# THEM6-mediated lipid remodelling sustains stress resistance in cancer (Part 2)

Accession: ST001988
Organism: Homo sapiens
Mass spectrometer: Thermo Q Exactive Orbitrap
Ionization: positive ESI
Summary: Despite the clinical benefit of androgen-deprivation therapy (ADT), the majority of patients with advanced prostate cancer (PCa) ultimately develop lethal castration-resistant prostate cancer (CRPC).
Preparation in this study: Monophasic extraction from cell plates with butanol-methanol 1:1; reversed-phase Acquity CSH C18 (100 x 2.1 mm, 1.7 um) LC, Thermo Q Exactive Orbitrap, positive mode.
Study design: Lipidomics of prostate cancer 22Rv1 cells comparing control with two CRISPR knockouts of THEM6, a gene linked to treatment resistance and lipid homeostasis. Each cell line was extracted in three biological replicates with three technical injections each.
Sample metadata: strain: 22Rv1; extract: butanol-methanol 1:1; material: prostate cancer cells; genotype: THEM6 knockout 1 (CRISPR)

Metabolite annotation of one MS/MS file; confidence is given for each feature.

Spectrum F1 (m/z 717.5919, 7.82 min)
	86.0965 13
	104.1070 11
	184.0735 999 [C5H15NO4P+]
	541.1437 10
	702.8737 16
Result: Level 3: SM 35:1;O2 | C40H81N2O6P | [M+H]+.

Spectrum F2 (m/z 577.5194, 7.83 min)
	55.0547 33 [C4H7+]
	57.0703 141 [C4H9+]
	67.0546 79 [C5H7+]
	69.0701 124 [C5H9+]
	71.0858 148 [C5H11+]
	81.0700 167 [C6H9+]
	83.0856 191 [C6H11+]
	85.1013 109 [C6H13+]
	95.0857 283 [C7H11+]
	97.1013 141 [C7H13+]
	109.1013 175 [C8H13+]
	111.1170 58 [C8H15+]
	121.1012 65 [C9H13+]
	123.1168 79 [C9H15+]
	135.1169 73 [C10H15+]
	239.2372 92 [C16H31O+]
	265.2527 90 [C18H33O+]
	577.5198 999 [C37H69O4+ precursor]
Result: Ion formula C37H69O4+; adduct and structure open. Likely class: Glycerolipids.

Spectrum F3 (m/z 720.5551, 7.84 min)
	86.0964 17
	184.0736 999 [C5H15NO4P+]
	720.5554 20 [C39H79NO8P+ precursor]
Result: Ion formula C39H79NO8P+; adduct and structure open. Likely class: Glycerophospholipids.

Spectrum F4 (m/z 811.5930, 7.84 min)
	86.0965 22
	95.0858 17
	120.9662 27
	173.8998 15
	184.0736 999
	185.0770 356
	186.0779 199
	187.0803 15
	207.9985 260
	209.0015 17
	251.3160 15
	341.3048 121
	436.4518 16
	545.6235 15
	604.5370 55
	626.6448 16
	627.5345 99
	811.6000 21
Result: No annotation.

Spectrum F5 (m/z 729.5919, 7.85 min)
	86.0964 21
	184.0736 999 [C5H15NO4P+]
Result: [M+H]+ of SM 36:2;O2, C41H81N2O6P.

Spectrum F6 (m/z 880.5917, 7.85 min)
	101.9352 83
	188.0359 84
	198.8832 75
	243.0064 83 [C9H8O6P+]
	341.9277 91
	475.4341 90
	603.5360 999 [C39H71O4+]
	729.0906 93
	754.6003 109
	782.5422 94
	856.8495 90
Result: Lipid: PI 36:2 (C45H83O13P, [M+NH4]+).

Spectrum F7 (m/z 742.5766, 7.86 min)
	84.0827 20
	86.0966 28
	184.0737 999 [C5H15NO4P+]
	223.2444 24
	323.6519 24
	339.2936 28
	543.6385 26
	601.5104 98
Result: [M+H]+ of PC O-34:3, C42H80NO7P (rule-based lipid annotation). Sum composition; the individual chains are not resolved.

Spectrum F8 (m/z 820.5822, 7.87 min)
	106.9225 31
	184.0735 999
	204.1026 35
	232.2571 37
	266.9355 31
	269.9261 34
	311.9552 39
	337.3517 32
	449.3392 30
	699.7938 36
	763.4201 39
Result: No annotation.

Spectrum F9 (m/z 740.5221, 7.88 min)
	110.9955 43
	171.9959 42
	184.0737 235 [C5H15NO4P+]
	311.2596 287 [C19H35O3+]
	339.2890 231 [C21H39O3+]
	599.5040 999 [C39H67O4+]
Result: Ion formula C41H75NO8P+; adduct and structure open. Likely class: Glycerophospholipids.

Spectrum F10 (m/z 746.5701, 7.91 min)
	86.0964 15
	87.9554 13
	184.0736 999 [C5H15NO4P+]
	313.7200 11
	746.5703 19 [C41H81NO8P+ precursor]
Result: Likely formula C41H80NO8P ([M+H]+, ion C41H81NO8P+). Likely class: Glycerophospholipids.

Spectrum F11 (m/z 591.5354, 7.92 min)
	57.0705 61 [C4H9+]
	71.0857 80 [C5H11+]
	81.0702 92 [C6H9+]
	83.0856 171 [C6H11+]
	85.1010 42 [C6H13+]
	95.0857 176 [C7H11+]
	97.1015 68 [C7H13+]
	109.1015 91 [C8H13+]
	111.1175 55 [C8H15+]
	137.1324 46 [C10H17+]
	243.0847 47
	301.2514 46
	591.5363 999 [C38H71O4+ precursor]
Result: Ion formula C38H71O4+; adduct and structure open. Likely class: Glycerolipids.

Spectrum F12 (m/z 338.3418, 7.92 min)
	57.0702 128 [C4H9+]
	69.0700 123 [C5H9+]
	71.0857 90 [C5H11+]
	81.0700 127 [C6H9+]
	83.0857 170 [C6H11+]
	95.0856 128 [C7H11+]
	97.1014 250 [C7H13+]
	109.1012 105 [C8H13+]
	111.1170 192 [C8H15+]
	114.0916 101 [C6H12NO+]
	121.1012 98 [C9H13+]
	123.1171 79 [C9H15+]
	125.1325 88 [C9H17+]
	135.1166 162 [C10H15+]
	149.1330 98 [C11H17+]
	303.3043 271 [C22H39+ loss of H2O + NH3]
	321.3155 321 [C22H41O+ loss of NH3]
	338.3420 999 [C22H44NO+ precursor]
Result: Lipid FA 22:1 amide (C22H43NO, [M+H]+), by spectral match. (fatty acid amide)

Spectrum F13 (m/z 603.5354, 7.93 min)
	57.0703 127 [C4H9+]
	67.0544 139 [C5H7+]
	69.0702 111 [C5H9+]
	71.0858 176 [C5H11+]
	81.0701 218 [C6H9+]
	83.0857 175 [C6H11+]
	85.1013 118 [C6H13+]
	95.0857 312 [C7H11+]
	97.1013 143 [C7H13+]
	109.1015 186 [C8H13+]
	111.1171 68 [C8H15+]
	121.1012 89 [C9H13+]
	123.1170 143 [C9H15+]
	161.1329 78 [C12H17+]
	313.2739 174 [C19H37O3+]
	339.2913 67
	341.3053 499 [C21H41O3+]
	603.5356 999 [C39H71O4+ precursor]
Result: Ion formula C39H71O4+; adduct and structure open. Likely class: Glycerolipids.

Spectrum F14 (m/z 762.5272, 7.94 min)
	57.0704 26
	69.0703 23
	71.0858 44 [C5H11+]
	81.0700 51 [C6H9+]
	95.0857 48 [C7H11+]
	97.1015 42 [C7H13+]
	121.1012 43 [C9H13+]
	123.1167 41 [C9H15+]
	184.0736 679
	185.0771 321
	186.0781 254
	187.0815 44
	219.2108 22
	237.2220 49 [C16H29O+]
	267.2686 22
	324.2538 53 [C19H34NO3+]
	341.3055 134 [C21H41O3+]
	577.5198 999 [C37H69O4+]
Result: [M+H]+ of PS 34:1, C40H76NO10P (rule-based lipid annotation).

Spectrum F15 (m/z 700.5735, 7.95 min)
	84.0869 26
	90.1108 23
	91.9366 26
	131.8685 32
	252.2692 130 [C17H34N+]
	256.2681 36
	264.2687 999 [C18H34N+]
	282.2785 70 [C18H36NO+]
	502.4986 57 [C34H64NO+]
	520.5099 209 [C34H66NO2+]
Result: [M+H]+ of HexCer 18:1;O2/16:0, C40H77NO8 (rule-based lipid annotation). Double-bond positions are not determined.

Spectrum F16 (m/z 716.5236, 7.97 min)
	67.0545 16
	81.0700 41 [C6H9+]
	83.0855 12
	95.0856 46 [C7H11+]
	97.1013 37
	109.1015 13
	111.1172 15
	121.1013 20
	123.1166 18
	135.1169 37
	137.1329 16
	184.0737 233 [C5H15NO4P+]
	237.2214 36
	265.2530 41 [C18H33O+]
	280.2639 12
	311.2579 11
	575.5043 999 [C37H67O4+]
	576.5054 11
Result: Ion formula C39H75NO8P+; adduct and structure open. Likely class: Glycerophospholipids.

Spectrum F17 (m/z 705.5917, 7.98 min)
	86.0967 17
	124.9996 10
	184.0736 999 [C5H15NO4P+]
	185.0771 10
Result: Ion formula C39H82N2O6P+; adduct and structure open. Likely class: Sphingolipids.

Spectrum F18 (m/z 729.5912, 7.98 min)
	71.9594 11
	87.1074 14
	121.0842 12
	184.0735 999 [C5H15NO4P+]
	282.7833 13
	299.9962 13
	617.7910 16
	620.1154 13
	650.6516 15
Result: sphingomyelin; SM 36:2;O2; C41H81N2O6P; [M+H]+. Only the total of carbons and double bonds is known.

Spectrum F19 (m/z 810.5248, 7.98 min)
	73.0523 13
	120.9663 63
	184.0736 999
	185.0771 187
	186.0783 39
	207.9984 547 [C3H8NNaO6P+]
	325.2250 17
	603.5348 96
	625.5134 40
	810.5240 21 [C42H78NNaO10P+ precursor]
Result: Ion formula C42H78NNaO10P+; adduct and structure open. Likely class: Glycerophospholipids. This ion alone may not settle the call.

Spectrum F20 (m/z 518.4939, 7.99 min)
	103.1343 21
	188.8399 20
	214.8113 21
	250.2538 50 [C17H32N+]
	262.2530 999 [C18H32N+]
	264.2685 157 [C18H34N+]
	280.2635 131 [C18H34NO+]
	333.3415 28
	518.4921 35 [C34H64NO2+ precursor]
Result: Ion formula C34H64NO2+; adduct and structure open.

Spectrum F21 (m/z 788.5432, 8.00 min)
	57.0702 20
	71.0857 25
	81.0701 48 [C6H9+]
	83.0857 23
	95.0857 74 [C7H11+]
	97.1014 39
	109.1014 26
	121.1014 18
	123.1169 28
	184.0736 85
	185.0763 30
	186.0777 29
	263.2371 25
	265.2533 20
	341.3054 28
	350.2678 29
	603.5355 999 [C39H71O4+]
	604.5387 28
Result: PS 36:2, C42H78NO10P, [M+H]+; phosphatidylserine by its class-specific fragments. Sum composition; the individual chains are not resolved.

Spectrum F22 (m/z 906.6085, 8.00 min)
	77.9728 46
	86.9709 37
	95.8883 44
	331.8784 46
	629.5520 999 [C41H73O4+]
	651.7708 53
	683.1748 51
	902.8181 47
Result: phosphatidylinositol; PI 38:3; C47H85O13P; [M+NH4]+. Sum composition; the individual chains are not resolved.

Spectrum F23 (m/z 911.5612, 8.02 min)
	77.9955 29
	101.8533 33
	221.1397 33
	283.0190 999 [C6H13NaO9P+]
	524.9025 43
	629.5526 124 [C41H73O4+]
	651.5292 135
	911.5564 68 [C47H85NaO13P+ precursor]
Result: [M+Na]+ of PI 38:3, C47H85O13P.

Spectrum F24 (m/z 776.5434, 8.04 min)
	69.0703 15
	81.0700 17
	92.9769 17
	95.0857 19
	104.1071 19
	111.1171 26
	139.0989 18
	184.0735 999
	215.8175 16
	260.2229 18
	275.1617 16
	496.3402 100 [C24H51NO7P+]
	544.0970 18
	591.5353 566 [C38H71O4+]
Result: phosphatidylserine; PS 35:1; C41H78NO10P; [M+H]+.

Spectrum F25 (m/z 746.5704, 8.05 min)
	86.0965 20
	184.0735 999 [C5H15NO4P+]
	746.5698 32 [C41H81NO8P+ precursor]
Result: [M+H]+ of PC 33:1, C41H80NO8P.

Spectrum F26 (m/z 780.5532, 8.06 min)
	86.0964 328 [C5H12N+]
	139.9370 52
	144.0001 51
	146.9820 614 [C2H5NaO4P+]
	184.0733 999
	185.0770 102
	328.0938 64
	374.0998 76
	476.4798 62 [C30H63NNaO+]
	544.1329 63
	575.5011 299 [C35H68NaO4+]
	597.4858 821
	721.4747 311
	780.5540 231 [C42H80NNaO8P+ precursor]
Result: Ion formula C42H80NNaO8P+; adduct and structure open. Likely class: Glycerophospholipids.

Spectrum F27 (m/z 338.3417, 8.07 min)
	57.0704 121 [C4H9+]
	69.0701 140 [C5H9+]
	71.0857 82 [C5H11+]
	81.0700 122 [C6H9+]
	83.0857 187 [C6H11+]
	95.0857 147 [C7H11+]
	97.1013 225 [C7H13+]
	100.0758 77 [C5H10NO+]
	109.1014 103 [C8H13+]
	111.1167 132 [C8H15+]
	121.1012 75 [C9H13+]
	123.1169 100 [C9H15+]
	125.1327 76 [C9H17+]
	135.1172 134 [C10H15+]
	149.1329 91 [C11H17+]
	303.3043 299 [C22H39+ loss of H2O + NH3]
	321.3153 300 [C22H41O+ loss of NH3]
	338.3421 999 [C22H44NO+ precursor]
Result: Lipid FA 22:1 amide (C22H43NO, [M+H]+), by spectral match. (fatty acid amide)

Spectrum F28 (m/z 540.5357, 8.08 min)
	73.9729 24
	87.0592 26
	107.9777 25
	207.9549 26
	256.2636 166 [C16H34NO+]
	283.2635 66 [C18H35O2+]
	284.2947 51 [C18H38NO+]
	290.7457 27
	311.2946 137 [C20H39O2+]
	330.1031 30
	540.5365 999 [C34H70NO3+ precursor]
Result: Ion formula C34H70NO3+; adduct and structure open.

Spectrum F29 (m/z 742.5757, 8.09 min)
	59.0496 21
	86.0967 26
	99.8657 19
	146.9818 125
	184.0736 999 [C5H15NO4P+]
	537.4859 45
	559.4722 82 [C36H63O4+]
	683.4601 88
Result: Likely formula C42H80NO7P ([M+H]+, ion C42H81NO7P+). Likely class: Glycerophospholipids.
